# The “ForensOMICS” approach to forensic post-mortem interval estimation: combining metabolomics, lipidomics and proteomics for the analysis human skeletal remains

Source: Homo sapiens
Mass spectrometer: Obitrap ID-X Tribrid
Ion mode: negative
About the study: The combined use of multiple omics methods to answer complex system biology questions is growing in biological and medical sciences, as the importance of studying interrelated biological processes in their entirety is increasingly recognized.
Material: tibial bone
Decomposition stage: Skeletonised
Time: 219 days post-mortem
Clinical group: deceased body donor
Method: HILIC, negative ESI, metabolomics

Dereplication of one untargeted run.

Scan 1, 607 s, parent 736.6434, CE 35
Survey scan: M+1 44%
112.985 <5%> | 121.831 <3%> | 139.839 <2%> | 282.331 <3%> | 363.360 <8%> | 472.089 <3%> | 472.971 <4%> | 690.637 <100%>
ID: The ion is C45H86NO6-.
Annotated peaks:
- 363.360 = C25H47O-
- 690.637 = C44H84NO4- (loss of CH2O2)

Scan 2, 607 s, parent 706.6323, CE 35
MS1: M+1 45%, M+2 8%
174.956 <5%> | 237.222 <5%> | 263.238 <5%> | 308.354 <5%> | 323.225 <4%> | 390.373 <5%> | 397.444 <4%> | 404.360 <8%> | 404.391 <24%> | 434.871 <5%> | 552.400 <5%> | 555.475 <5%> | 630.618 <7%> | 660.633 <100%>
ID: Lipid Cer 43:2;O2 (C43H83NO3, [M+HCOO]-); chains and positions are not fixed.
Annotated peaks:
- 237.222 = C16H29O-
- 263.238 = C18H31O-
- 390.373 = C26H48NO-
- 404.391 = C27H50NO-
- 630.618 = C42H80NO2- (loss of C2H4O3)
- 660.633 = C43H82NO3- (loss of CH2O2)

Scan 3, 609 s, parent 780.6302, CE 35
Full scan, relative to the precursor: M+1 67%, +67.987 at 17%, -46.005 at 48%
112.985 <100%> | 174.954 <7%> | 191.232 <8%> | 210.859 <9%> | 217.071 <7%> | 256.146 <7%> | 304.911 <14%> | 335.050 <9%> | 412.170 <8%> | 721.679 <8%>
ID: The ion is C44H87NNaO8-. Another ion of the same compound would help confirm this.
Annotated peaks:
- 112.985 = C2H2NaO4-
- 217.071 = C9H13O6-

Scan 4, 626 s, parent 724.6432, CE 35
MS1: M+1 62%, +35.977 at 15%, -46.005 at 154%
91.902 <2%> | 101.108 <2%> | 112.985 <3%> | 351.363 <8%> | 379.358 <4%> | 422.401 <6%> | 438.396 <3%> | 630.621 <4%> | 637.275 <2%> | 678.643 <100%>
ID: The ion is C44H86NO6-. Class: Sphingolipids.
Annotated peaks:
- 351.363 = C24H47O-
- 422.401 = C27H52NO2-
- 678.643 = C43H84NO4- (loss of CH2O2)
